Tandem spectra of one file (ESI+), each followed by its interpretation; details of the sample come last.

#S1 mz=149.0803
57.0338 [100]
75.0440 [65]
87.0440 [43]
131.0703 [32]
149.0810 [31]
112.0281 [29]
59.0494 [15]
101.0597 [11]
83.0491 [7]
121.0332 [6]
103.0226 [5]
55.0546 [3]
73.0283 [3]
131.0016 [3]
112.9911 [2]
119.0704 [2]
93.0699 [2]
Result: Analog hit: Ethylene glycol diglycidyl ether | C(COCC1CO1)OCC1CO1 | [M+H]+ | delta -26.0157 | -C2H2. So [M+H]+ of C6H12O4. The formula is firmer than the structure. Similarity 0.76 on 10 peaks. Elutes at 0.7 min.
Peaks:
- m/z 55.0546 C4H7+ (C2H6O4 lost)
- m/z 57.0338 C3H5O+ (C3H8O3 lost)
- m/z 59.0494 C3H7O+ (C3H6O3 lost)
- m/z 73.0283 C3H5O2+ (C3H8O2 lost)
- m/z 75.0440 C3H7O2+ (C3H6O2 lost)
- m/z 83.0491 C5H7O+ (CH6O3 lost)
- m/z 87.0440 C4H7O2+ (C2H6O2 lost)
- m/z 101.0597 C5H9O2+ (CH4O2 lost)
- m/z 119.0704 C5H11O3+ (CH2O lost)
- m/z 131.0703 C6H11O3+ (H2O lost)
- m/z 149.0810 C6H13O4+ (precursor)

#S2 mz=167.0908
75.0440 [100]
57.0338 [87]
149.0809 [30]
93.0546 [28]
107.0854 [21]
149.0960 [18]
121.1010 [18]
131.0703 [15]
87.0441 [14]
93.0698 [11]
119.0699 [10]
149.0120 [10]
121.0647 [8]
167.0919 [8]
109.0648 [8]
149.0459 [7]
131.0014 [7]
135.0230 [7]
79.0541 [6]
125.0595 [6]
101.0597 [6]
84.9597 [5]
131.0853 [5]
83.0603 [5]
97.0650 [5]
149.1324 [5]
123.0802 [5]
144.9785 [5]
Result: Likely formula C6H14O5 ([M+H]+, ion C6H15O5+). Elutes at 0.8 min.
Ranked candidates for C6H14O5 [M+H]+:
- Diglycerol, OCC(O)COCC(O)CO, p=48%
- something else, p=52%
Peaks:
- m/z 57.0338 C3H5O+ (C3H10O4 lost)
- m/z 75.0440 C3H7O2+ (C3H8O3 lost)
- m/z 87.0441 C4H7O2+ (C2H8O3 lost)
- m/z 93.0546 C3H9O3+ (C3H6O2 lost)
- m/z 101.0597 C5H9O2+ (CH6O3 lost)
- m/z 119.0699 C5H11O3+ (CH4O2 lost)
- m/z 131.0703 C6H11O3+ (2 H2O lost)
- m/z 149.0809 C6H13O4+ (H2O lost)
- m/z 167.0919 C6H15O5+ (precursor)

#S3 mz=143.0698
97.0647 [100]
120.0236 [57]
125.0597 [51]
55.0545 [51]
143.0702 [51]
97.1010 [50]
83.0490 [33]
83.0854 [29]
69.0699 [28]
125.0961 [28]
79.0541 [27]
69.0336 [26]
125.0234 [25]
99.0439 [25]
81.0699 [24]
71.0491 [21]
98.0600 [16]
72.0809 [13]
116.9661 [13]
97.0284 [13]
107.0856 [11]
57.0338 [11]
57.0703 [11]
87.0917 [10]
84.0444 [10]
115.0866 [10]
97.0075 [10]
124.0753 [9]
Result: Composition C7H11O3+; not identified further. Elutes at 0.8 min.
Peaks:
- m/z 55.0545 C4H7+ (C3H4O3 lost)
- m/z 57.0338 C3H5O+ (C4H6O2 lost)
- m/z 57.0703 C4H9+ (C3H2O3 lost)
- m/z 69.0336 C4H5O+ (C3H6O2 lost)
- m/z 69.0699 C5H9+ (C2H2O3 lost)
- m/z 71.0491 C4H7O+ (C3H4O2 lost)
- m/z 79.0541 C6H7+ (CH2O2 + H2O lost)
- m/z 81.0699 C6H9+ (CH2O3 lost)
- m/z 83.0490 C5H7O+ (C2H4O2 lost)
- m/z 97.0284 C5H5O2+ (C2H6O lost)
- m/z 97.0647 C6H9O+ (CH2O2 lost)
- m/z 99.0439 C5H7O2+ (C2H4O lost)
- m/z 125.0597 C7H9O2+ (H2O lost)
- m/z 143.0702 C7H11O3+ (precursor)

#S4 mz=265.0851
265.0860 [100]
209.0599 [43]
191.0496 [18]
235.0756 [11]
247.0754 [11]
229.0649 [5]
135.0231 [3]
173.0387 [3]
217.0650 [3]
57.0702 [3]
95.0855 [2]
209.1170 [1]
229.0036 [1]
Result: Precursor ion composition C17H13O3+; no structure assigned. Elutes at 0.9 min.
Peaks:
- m/z 209.0599 C14H9O2+ (C3H4O lost)
- m/z 217.0650 C16H9O+ (CH4O2 lost)
- m/z 229.0649 C17H9O+ (2 H2O lost)
- m/z 235.0756 C16H11O2+ (CH2O lost)
- m/z 247.0754 C17H11O2+ (H2O lost)
- m/z 265.0860 C17H13O3+ (precursor)

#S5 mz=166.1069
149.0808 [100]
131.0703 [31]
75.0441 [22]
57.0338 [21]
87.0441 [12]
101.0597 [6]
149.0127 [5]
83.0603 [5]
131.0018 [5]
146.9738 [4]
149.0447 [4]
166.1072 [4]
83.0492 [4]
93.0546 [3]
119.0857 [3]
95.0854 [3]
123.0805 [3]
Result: Composition C6H16NO4+; not identified further. Elutes at 1.0 min.
Peaks:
- m/z 57.0338 C3H5O+ (C3H11NO3 lost)
- m/z 75.0441 C3H7O2+ (C3H9NO2 lost)
- m/z 87.0441 C4H7O2+ (C2H9NO2 lost)
- m/z 101.0597 C5H9O2+ (CH7NO2 lost)
- m/z 131.0703 C6H11O3+ (H2O + NH3 lost)
- m/z 149.0808 C6H13O4+ (NH3 lost)
- m/z 166.1072 C6H16NO4+ (precursor)

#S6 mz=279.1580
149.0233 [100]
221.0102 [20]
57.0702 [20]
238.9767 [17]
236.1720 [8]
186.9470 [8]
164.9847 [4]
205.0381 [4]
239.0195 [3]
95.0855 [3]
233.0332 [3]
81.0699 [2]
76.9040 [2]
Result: Likely formula C16H22O4 ([M+H]+, ion C16H23O4+). Class: Benzene and substituted derivatives. Elutes at 1.3 min.
Ranked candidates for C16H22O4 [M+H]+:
- Dibutyl phthalate, CCCCOC(=O)c1ccccc1C(=O)OCCCC, p=22%
- Diisobutyl phthalate, CC(C)COC(=O)c1ccccc1C(=O)OCC(C)C, p=7%
- MEHP, CCCCC(CC)COC(=O)c1ccccc1C(=O)O, p=4%
- Octyl hydrogen phthalate, CCCCCCCCOC(=O)c1ccccc1C(=O)O, p=4%
- 2-Methyl butyl propyl phthalate, CCCOC(=O)c1ccccc1C(=O)OCC(C)CC, p=4%
- something else, p=59%
Peaks:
- m/z 57.0702 C4H9+
- m/z 149.0233 C8H5O3+ (C8H18O lost)

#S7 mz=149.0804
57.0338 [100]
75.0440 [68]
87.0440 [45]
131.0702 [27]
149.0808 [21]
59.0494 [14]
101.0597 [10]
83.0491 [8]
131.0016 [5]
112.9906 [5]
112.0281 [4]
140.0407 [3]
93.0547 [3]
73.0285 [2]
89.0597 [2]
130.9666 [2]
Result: Level 3: related to the [M+H]+ ion of Ethylene glycol diglycidyl ether, C(COCC1CO1)OCC1CO1, with -C2H2 (-26.0157 Da). Likely C6H12O4, observed as [M+H]+. Most simply C2H2 fewer, position undetermined. The formula is firmer than the structure. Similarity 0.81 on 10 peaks. Elutes at 1.3 min.
Peaks:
- m/z 57.0338 C3H5O+ (C3H8O3 lost)
- m/z 59.0494 C3H7O+ (C3H6O3 lost)
- m/z 73.0285 C3H5O2+ (C3H8O2 lost)
- m/z 75.0440 C3H7O2+ (C3H6O2 lost)
- m/z 83.0491 C5H7O+ (CH6O3 lost)
- m/z 87.0440 C4H7O2+ (C2H6O2 lost)
- m/z 89.0597 C4H9O2+ (C2H4O2 lost)
- m/z 93.0547 C3H9O3+ (C3H4O lost)
- m/z 101.0597 C5H9O2+ (CH4O2 lost)
- m/z 131.0702 C6H11O3+ (H2O lost)
- m/z 149.0808 C6H13O4+ (precursor)

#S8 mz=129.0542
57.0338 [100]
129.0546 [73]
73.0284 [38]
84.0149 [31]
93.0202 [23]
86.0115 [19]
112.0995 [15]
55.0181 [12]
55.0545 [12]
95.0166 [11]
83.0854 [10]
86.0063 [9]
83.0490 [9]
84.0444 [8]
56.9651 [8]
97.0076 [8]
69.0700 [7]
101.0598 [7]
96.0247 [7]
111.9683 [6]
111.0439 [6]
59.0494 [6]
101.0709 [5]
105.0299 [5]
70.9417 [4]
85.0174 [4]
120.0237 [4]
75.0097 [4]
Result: Composition C6H9O3+; not identified further. Elutes at 2.2 min.
Peaks:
- m/z 55.0181 C3H3O+ (C3H6O2 lost)
- m/z 55.0545 C4H7+ (C2H2O3 lost)
- m/z 57.0338 C3H5O+ (C3H4O2 lost)
- m/z 59.0494 C3H7O+ (C3H2O2 lost)
- m/z 73.0284 C3H5O2+ (C3H4O lost)
- m/z 83.0490 C5H7O+ (CH2O2 lost)
- m/z 101.0598 C5H9O2+ (CO lost)
- m/z 111.0439 C6H7O2+ (H2O lost)
- m/z 129.0546 C6H9O3+ (precursor)

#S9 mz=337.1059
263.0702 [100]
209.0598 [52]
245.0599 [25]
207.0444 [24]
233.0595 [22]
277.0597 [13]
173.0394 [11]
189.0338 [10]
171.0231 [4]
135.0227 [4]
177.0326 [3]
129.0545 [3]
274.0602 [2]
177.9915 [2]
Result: The ion is best explained as C20H17O5+. Elutes at 2.4 min.
Peaks:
- m/z 209.0598 C14H9O2+ (C6H8O3 lost)
- m/z 233.0595 C16H9O2+ (C4H8O3 lost)
- m/z 245.0599 C17H9O2+ (C3H8O3 lost)
- m/z 263.0702 C17H11O3+ (C3H6O2 lost)

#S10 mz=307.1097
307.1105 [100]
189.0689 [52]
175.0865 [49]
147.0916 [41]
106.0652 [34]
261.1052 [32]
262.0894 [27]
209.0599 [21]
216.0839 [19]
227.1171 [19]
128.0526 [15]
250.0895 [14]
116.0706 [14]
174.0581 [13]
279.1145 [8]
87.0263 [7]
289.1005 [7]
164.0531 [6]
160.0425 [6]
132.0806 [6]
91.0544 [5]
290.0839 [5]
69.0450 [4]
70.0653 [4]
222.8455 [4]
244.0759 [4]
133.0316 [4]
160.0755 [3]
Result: Ion formula probably C15H19N2O3S+. Elutes at 2.7 min.
Peaks:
- m/z 69.0450 C3H5N2+
- m/z 70.0653 C4H8N+
- m/z 87.0263 C4H7S+
- m/z 91.0544 C7H7+
- m/z 106.0652 C7H8N+
- m/z 116.0706 C5H10NO2+ (C10H9NOS lost)
- m/z 128.0526 C6H10NS+ (C9H9NO3 lost)
- m/z 132.0806 C9H10N+ (C6H9NO3S lost)
- m/z 133.0316 C5H9O2S+ (C10H10N2O lost)
- m/z 147.0916 C9H11N2+ (C6H8O3S lost)
- m/z 160.0425 C6H10NO2S+ (C9H9NO lost)
- m/z 160.0755 C10H10NO+ (C5H9NO2S lost)
- m/z 164.0531 C9H10NS+ (C6H9NO3 lost)
- m/z 174.0581 C7H12NO2S+ (C8H7NO lost)
- m/z 175.0865 C10H11N2O+ (C5H8O2S lost)
- m/z 189.0689 C7H13N2O2S+ (C8H6O lost)
- m/z 209.0599 C14H9O2+ (CH10N2OS lost)
- m/z 216.0839 C13H14NS+ (C2H5NO3 lost)
- m/z 227.1171 C14H15N2O+ (CH4O2S lost)
- m/z 250.0895 C13H16NO2S+ (C2H3NO lost)
- m/z 261.1052 C14H17N2OS+ (CH2O2 lost)
- m/z 262.0894 C14H16NO2S+ (CH3NO lost)
- m/z 289.1005 C15H17N2O2S+ (H2O lost)
- m/z 290.0839 C15H16NO3S+ (NH3 lost)
- m/z 307.1105 C15H19N2O3S+ (precursor)

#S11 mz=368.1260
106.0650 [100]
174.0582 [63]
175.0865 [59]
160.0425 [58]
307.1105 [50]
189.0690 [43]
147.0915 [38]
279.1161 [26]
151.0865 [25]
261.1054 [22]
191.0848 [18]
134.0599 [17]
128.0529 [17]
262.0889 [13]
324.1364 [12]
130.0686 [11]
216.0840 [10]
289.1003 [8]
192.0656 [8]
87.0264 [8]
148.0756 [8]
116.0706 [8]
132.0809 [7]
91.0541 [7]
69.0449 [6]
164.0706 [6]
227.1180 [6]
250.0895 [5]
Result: Likely formula C16H21N3O5S ([M+H]+, ion C16H22N3O5S+). Class: Carboxylic acids and derivatives. Elutes at 2.7 min.
Ranked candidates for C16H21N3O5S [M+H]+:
- CC1(C)SC(C(NC(=O)C(N)c2ccccc2)C(=O)O)NC1C(=O)O, p=48%
- something else, p=52%
Peaks:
- m/z 69.0449 C3H5N2+
- m/z 87.0264 C4H7S+
- m/z 91.0541 C7H7+
- m/z 106.0650 C7H8N+
- m/z 116.0706 C5H10NO2+
- m/z 128.0529 C6H10NS+
- m/z 130.0686 C6H12NS+
- m/z 132.0809 C9H10N+
- m/z 134.0599 C8H8NO+
- m/z 147.0915 C9H11N2+
- m/z 148.0756 C9H10NO+
- m/z 151.0865 C8H11N2O+
- m/z 160.0425 C6H10NO2S+
- m/z 164.0706 C9H10NO2+
- m/z 174.0582 C7H12NO2S+ (C9H10N2O3 lost)
- m/z 175.0865 C10H11N2O+ (C6H11NO4S lost)
- m/z 192.0656 C10H10NO3+ (C6H12N2O2S lost)
- m/z 216.0840 C13H14NS+ (C3H8N2O5 lost)
- m/z 227.1180 C14H15N2O+ (C2H7NO4S lost)
- m/z 250.0895 C13H16NO2S+ (C3H6N2O3 lost)
- m/z 261.1054 C14H17N2OS+ (C2H5NO4 lost)
- m/z 262.0889 C14H16NO2S+ (C2H6N2O3 lost)
- m/z 279.1161 C14H19N2O2S+ (C2H3NO3 lost)
- m/z 289.1003 C15H17N2O2S+ (CH5NO3 lost)
- m/z 307.1105 C15H19N2O3S+ (CH3NO2 lost)

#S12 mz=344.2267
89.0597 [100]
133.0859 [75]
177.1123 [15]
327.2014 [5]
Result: C14H30O8, seen as [M+NH4]+; assigned to heptaethylene glycol, OCCOCCOCCOCCOCCOCCOCCO. Class: Organooxygen compounds. Elutes at 2.9 min.
Ranked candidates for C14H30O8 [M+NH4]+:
- heptaethylene glycol, OCCOCCOCCOCCOCCOCCOCCO, p=95%
- something else, p=5%
Peaks:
- m/z 89.0597 C4H9O2+
- m/z 133.0859 C6H13O3+
- m/z 177.1123 C8H17O4+ (C6H17NO4 lost)
- m/z 327.2014 C14H31O8+ (NH3 lost)

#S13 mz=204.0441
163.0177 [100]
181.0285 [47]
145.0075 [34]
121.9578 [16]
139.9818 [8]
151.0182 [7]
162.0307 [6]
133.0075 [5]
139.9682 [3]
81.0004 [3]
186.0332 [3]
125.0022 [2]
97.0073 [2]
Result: Unassigned. Elutes at 2.9 min.

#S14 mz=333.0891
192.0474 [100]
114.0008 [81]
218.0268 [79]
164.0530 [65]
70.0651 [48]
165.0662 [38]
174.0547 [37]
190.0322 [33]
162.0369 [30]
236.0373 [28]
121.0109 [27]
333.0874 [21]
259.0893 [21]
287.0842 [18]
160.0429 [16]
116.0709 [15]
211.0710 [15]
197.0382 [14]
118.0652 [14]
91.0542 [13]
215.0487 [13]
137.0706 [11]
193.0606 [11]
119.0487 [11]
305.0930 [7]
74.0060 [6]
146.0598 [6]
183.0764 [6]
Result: Likely formula C16H16N2O4S ([M+H]+, ion C16H17N2O4S+). Elutes at 2.9 min.
Ranked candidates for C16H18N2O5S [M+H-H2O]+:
- CC1(C)SC2C(NC(=O)C(O)c3ccccc3)C(=O)N2C1C(=O)O, p=11%
- something else, p=89%
Peaks:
- m/z 70.0651 C4H8N+
- m/z 74.0060 C2H4NS+
- m/z 91.0542 C7H7+
- m/z 114.0008 C4H4NOS+
- m/z 116.0709 C5H10NO2+
- m/z 118.0652 C8H8N+
- m/z 119.0487 C8H7O+
- m/z 121.0109 C7H5S+
- m/z 137.0706 C7H9N2O+ (C9H8O3S lost)
- m/z 146.0598 C9H8NO+ (C7H9NO3S lost)
- m/z 160.0429 C6H10NO2S+ (C10H7NO2 lost)
- m/z 162.0369 C9H8NS+ (C7H9NO4 lost)
- m/z 164.0530 C9H10NS+ (C7H7NO4 lost)
- m/z 165.0662 C8H9N2O2+ (C8H8O2S lost)
- m/z 174.0547 C10H8NO2+ (C6H9NO2S lost)
- m/z 183.0764 C8H11N2O3+ (C8H6OS lost)
- m/z 190.0322 C10H8NOS+ (C6H9NO3 lost)
- m/z 192.0474 C10H10NOS+ (C6H7NO3 lost)
- m/z 193.0606 C9H9N2O3+ (C7H8OS lost)
- m/z 197.0382 C8H9N2O2S+ (C8H8O2 lost)
- m/z 211.0710 C9H11N2O4+ (C7H6S lost)
- m/z 215.0487 C8H11N2O3S+ (C8H6O lost)
- m/z 218.0268 C11H8NO2S+ (C5H9NO2 lost)
- m/z 236.0373 C11H10NO3S+ (C5H7NO lost)
- m/z 259.0893 C14H15N2OS+ (C2H2O3 lost)
- m/z 287.0842 C15H15N2O2S+ (CH2O2 lost)
- m/z 333.0874 C16H17N2O4S+ (precursor)

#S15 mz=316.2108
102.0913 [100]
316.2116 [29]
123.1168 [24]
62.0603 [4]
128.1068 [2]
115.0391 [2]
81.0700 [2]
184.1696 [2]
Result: Likely formula C16H29NO5 ([M+H]+, ion C16H30NO5+). Class: Fatty Acyls. Elutes at 3.0 min.
Ranked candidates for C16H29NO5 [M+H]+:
- COC(=O)CCC(=O)OCCN1C(C)(C)CC(O)CC1(C)C, p=11%
- CC1(C)CC(OC(=O)CCCC(=O)O)CC(C)(C)N1CCO (in silico), p=3%
- COC(=O)CCC(=O)OC1CC(C)(C)N(CCO)C(C)(C)C1 (in silico), p=3%
- something else, p=83%
Peaks:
- m/z 62.0603 C2H8NO+
- m/z 102.0913 C5H12NO+
- m/z 123.1168 C9H15+ (C7H15NO5 lost)
- m/z 316.2116 C16H30NO5+ (precursor)

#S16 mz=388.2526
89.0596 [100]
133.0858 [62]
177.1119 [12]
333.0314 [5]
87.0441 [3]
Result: C16H34O9, seen as [M+NH4]+; assigned to Octaethylene glycol, OCCOCCOCCOCCOCCOCCOCCOCCO. Class: Organooxygen compounds. Elutes at 3.0 min.
Ranked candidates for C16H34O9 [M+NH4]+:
- Octaethylene glycol, OCCOCCOCCOCCOCCOCCOCCOCCO, p=91%
- something else, p=9%
Peaks:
- m/z 89.0596 C4H9O2+
- m/z 133.0858 C6H13O3+
- m/z 177.1119 C8H17O4+

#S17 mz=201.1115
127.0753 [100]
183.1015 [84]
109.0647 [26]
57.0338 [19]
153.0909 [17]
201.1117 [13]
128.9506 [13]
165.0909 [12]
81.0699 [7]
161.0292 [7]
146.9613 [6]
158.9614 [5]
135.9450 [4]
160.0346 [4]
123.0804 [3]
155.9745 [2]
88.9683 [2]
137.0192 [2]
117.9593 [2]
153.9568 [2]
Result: Composition C10H17O4+; not identified further. Elutes at 3.2 min.
Peaks:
- m/z 57.0338 C3H5O+ (C7H12O3 lost)
- m/z 81.0699 C6H9+ (C4H8O4 lost)
- m/z 109.0647 C7H9O+ (C3H8O3 lost)
- m/z 127.0753 C7H11O2+ (C3H6O2 lost)
- m/z 153.0909 C9H13O2+ (CH4O2 lost)
- m/z 165.0909 C10H13O2+ (2 H2O lost)
- m/z 183.1015 C10H15O3+ (H2O lost)
- m/z 201.1117 C10H17O4+ (precursor)

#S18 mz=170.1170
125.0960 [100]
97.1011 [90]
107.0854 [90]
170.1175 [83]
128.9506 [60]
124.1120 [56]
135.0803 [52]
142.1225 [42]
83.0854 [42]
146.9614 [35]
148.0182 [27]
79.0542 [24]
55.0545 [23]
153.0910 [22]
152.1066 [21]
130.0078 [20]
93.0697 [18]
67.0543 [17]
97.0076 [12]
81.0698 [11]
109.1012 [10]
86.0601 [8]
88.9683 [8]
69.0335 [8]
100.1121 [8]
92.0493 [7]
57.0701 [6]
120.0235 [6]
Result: Composition C9H16NO2+; not identified further. Elutes at 3.3 min.
Peaks:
- m/z 55.0545 C4H7+ (C5H9NO2 lost)
- m/z 57.0701 C4H9+ (C5H7NO2 lost)
- m/z 67.0543 C5H7+ (C4H9NO2 lost)
- m/z 69.0335 C4H5O+ (C5H11NO lost)
- m/z 79.0542 C6H7+ (C3H9NO2 lost)
- m/z 81.0698 C6H9+ (C3H7NO2 lost)
- m/z 83.0854 C6H11+ (C3H5NO2 lost)
- m/z 86.0601 C4H8NO+ (C5H8O lost)
- m/z 92.0493 C6H6N+ (C3H10O2 lost)
- m/z 93.0697 C7H9+ (C2H7NO2 lost)
- m/z 97.1011 C7H13+ (C2H3NO2 lost)
- m/z 100.1121 C6H14N+ (C3H2O2 lost)
- m/z 107.0854 C8H11+ (CH5NO2 lost)
- m/z 109.1012 C8H13+ (CH3NO2 lost)
- m/z 124.1120 C8H14N+ (CH2O2 lost)
- m/z 125.0960 C8H13O+ (CH3NO lost)
- m/z 135.0803 C9H11O+ (H2O + NH3 lost)
- m/z 142.1225 C8H16NO+ (CO lost)
- m/z 152.1066 C9H14NO+ (H2O lost)
- m/z 153.0910 C9H13O2+ (NH3 lost)
- m/z 170.1175 C9H16NO2+ (precursor)

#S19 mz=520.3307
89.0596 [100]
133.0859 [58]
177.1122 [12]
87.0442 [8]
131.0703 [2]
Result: Putatively undecaethylene glycol (C22H46O12, [M+NH4]+): OCCOCCOCCOCCOCCOCCOCCOCCOCCOCCOCCO. Compound class: Organic oxygen compounds / Organooxygen compounds. Elutes at 3.3 min.
Peaks:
- m/z 87.0442 C4H7O2+
- m/z 89.0596 C4H9O2+
- m/z 131.0703 C6H11O3+
- m/z 133.0859 C6H13O3+
- m/z 177.1122 C8H17O4+

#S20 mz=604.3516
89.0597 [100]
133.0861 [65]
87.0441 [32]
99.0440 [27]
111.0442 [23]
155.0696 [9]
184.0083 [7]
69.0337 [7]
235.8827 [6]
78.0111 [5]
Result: Likely formula C26H50O14 ([M+NH4]+, ion C26H54NO14+). Elutes at 3.4 min.
Ranked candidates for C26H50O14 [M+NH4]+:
- OCCOCCOCCOCCOCCOC1COC2C(OCCOCCOCCOCCOCCO)COC12 (in silico), p=11%
- OCCOCCOCCOCCOCCOCCOC1COC2C(OCCOCCOCCOCCO)COC12 (in silico), p=4%
- something else, p=85%
Peaks:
- m/z 69.0337 C4H5O+
- m/z 87.0441 C4H7O2+
- m/z 89.0597 C4H9O2+
- m/z 99.0440 C5H7O2+
- m/z 111.0442 C6H7O2+
- m/z 133.0861 C6H13O3+
- m/z 155.0696 C8H11O3+
- m/z 184.0083 C3H6NO8+

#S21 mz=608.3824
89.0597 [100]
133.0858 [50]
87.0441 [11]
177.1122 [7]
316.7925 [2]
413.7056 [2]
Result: C26H54O14, seen as [M+NH4]+; assigned to HO-PEG13-OH, OCCOCCOCCOCCOCCOCCOCCOCCOCCOCCOCCOCCOCCO. Class: Organooxygen compounds. Elutes at 3.5 min.
Ranked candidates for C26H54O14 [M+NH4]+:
- HO-PEG13-OH, OCCOCCOCCOCCOCCOCCOCCOCCOCCOCCOCCOCCOCCO, p=97%
- something else, p=3%
Peaks:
- m/z 87.0441 C4H7O2+
- m/z 89.0597 C4H9O2+
- m/z 133.0858 C6H13O3+
- m/z 177.1122 C8H17O4+

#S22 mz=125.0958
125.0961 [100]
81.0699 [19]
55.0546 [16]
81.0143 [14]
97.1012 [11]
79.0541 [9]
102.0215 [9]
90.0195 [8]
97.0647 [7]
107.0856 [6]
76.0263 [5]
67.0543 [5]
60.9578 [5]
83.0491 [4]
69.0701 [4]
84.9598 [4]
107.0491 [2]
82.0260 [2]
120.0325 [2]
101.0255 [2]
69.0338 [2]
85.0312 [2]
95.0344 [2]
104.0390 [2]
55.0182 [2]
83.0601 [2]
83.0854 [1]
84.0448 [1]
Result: Composition C8H13O+; not identified further. Elutes at 3.5 min.
Peaks:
- m/z 55.0182 C3H3O+ (C5H10 lost)
- m/z 55.0546 C4H7+ (C4H6O lost)
- m/z 67.0543 C5H7+ (C3H6O lost)
- m/z 69.0338 C4H5O+ (C4H8 lost)
- m/z 69.0701 C5H9+ (C3H4O lost)
- m/z 79.0541 C6H7+ (C2H6O lost)
- m/z 81.0699 C6H9+ (C2H4O lost)
- m/z 83.0491 C5H7O+ (C3H6 lost)
- m/z 83.0854 C6H11+ (C2H2O lost)
- m/z 97.0647 C6H9O+ (C2H4 lost)
- m/z 97.1012 C7H13+ (CO lost)
- m/z 107.0856 C8H11+ (H2O lost)
- m/z 125.0961 C8H13O+ (precursor)

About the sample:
Study organism: Mammalia
Instrument: Q Exactive
Study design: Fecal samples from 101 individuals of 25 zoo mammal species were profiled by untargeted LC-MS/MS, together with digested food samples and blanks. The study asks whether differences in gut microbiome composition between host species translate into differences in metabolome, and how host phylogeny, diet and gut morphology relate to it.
Sample: method: LC-MS/MS, Q Exactive, DDA
Study: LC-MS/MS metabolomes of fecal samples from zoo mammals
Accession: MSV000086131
